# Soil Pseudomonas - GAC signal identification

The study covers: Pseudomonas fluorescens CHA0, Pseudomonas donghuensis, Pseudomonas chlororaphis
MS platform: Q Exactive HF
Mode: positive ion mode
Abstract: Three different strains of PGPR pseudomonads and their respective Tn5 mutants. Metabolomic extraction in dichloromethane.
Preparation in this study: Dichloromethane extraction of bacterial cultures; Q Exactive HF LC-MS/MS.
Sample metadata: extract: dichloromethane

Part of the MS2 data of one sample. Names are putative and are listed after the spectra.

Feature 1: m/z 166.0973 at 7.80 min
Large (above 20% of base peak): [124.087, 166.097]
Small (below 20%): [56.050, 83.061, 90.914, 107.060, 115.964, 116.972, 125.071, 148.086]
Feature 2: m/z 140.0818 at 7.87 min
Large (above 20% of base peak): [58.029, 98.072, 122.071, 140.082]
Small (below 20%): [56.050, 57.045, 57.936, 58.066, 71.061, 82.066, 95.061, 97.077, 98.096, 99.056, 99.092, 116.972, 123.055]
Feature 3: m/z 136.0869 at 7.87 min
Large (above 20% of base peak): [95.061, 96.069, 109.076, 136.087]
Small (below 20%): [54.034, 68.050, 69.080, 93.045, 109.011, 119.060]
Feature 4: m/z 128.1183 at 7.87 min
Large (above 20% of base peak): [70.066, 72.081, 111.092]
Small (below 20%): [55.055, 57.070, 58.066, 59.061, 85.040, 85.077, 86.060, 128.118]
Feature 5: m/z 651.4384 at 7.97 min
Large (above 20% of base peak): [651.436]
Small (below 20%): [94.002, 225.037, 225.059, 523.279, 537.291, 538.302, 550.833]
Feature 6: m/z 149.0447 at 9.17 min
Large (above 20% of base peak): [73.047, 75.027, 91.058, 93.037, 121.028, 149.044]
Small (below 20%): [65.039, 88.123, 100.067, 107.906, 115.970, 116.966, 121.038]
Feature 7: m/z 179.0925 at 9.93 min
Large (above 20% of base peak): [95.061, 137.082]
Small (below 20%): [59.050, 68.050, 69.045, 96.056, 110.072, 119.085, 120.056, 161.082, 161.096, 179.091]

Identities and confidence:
1 (166.0973): Likely formula C8H11N3O ([M+H]+, ion C8H12N3O+). Confidence 0.92.
Annotated peaks: 83.061 C4H7N2+ (C4H5NO lost); 107.060 C6H7N2+ (C2H5NO lost); 124.087 C6H10N3+ (C2H2O lost); 148.086 C8H10N3+ (H2O lost); 166.097 C8H12N3O+ (precursor)
2 (140.0818): Likely formula C6H9N3O ([M+H]+, ion C6H10N3O+).
Annotated peaks: 56.050 C3H6N+ (C3H4N2O lost); 57.045 C2H5N2+ (C4H5NO lost); 58.029 C2H4NO+ (C4H6N2 lost); 71.061 C3H7N2+ (C3H3NO lost); 95.061 C5H7N2+ (CH3NO lost); 97.077 C5H9N2+ (HNCO lost); 98.072 C4H8N3+ (C2H2O lost); 99.056 C4H7N2O+ (C2H3N lost); 122.071 C6H8N3+ (H2O lost); 140.082 C6H10N3O+ (precursor)
3 (136.0869): Composition C7H10N3+; not identified further.
Annotated peaks: 54.034 C3H4N+ (C4H6N2 lost); 68.050 C4H6N+ (C3H4N2 lost); 93.045 C5H5N2+ (C2H5N lost); 95.061 C5H7N2+ (C2H3N lost); 109.076 C6H9N2+ (HCN lost); 119.060 C7H7N2+ (NH3 lost); 136.087 C7H10N3+ (precursor)
4 (128.1183): Likely formula C6H13N3 ([M+H]+, ion C6H14N3+).
Annotated peaks: 55.055 C4H7+ (C2H7N3 lost); 57.070 C4H9+ (C2H5N3 lost); 58.066 C3H8N+ (C3H6N2 lost); 70.066 C4H8N+ (C2H6N2 lost); 72.081 C4H10N+ (C2H4N2 lost); 111.092 C6H11N2+ (NH3 lost); 128.118 C6H14N3+ (precursor)
5 (651.4384): No confident match or formula.
6 (149.0447): No annotation.
7 (179.0925): Composition C8H11N4O+; not identified further.
Annotated peaks: 59.050 C3H7O+; 68.050 C4H6N+; 95.061 C5H7N2+ (C3H4N2O lost); 120.056 C6H6N3+ (C2H5NO lost); 137.082 C6H9N4+ (C2H2O lost); 179.091 C8H11N4O+ (precursor)
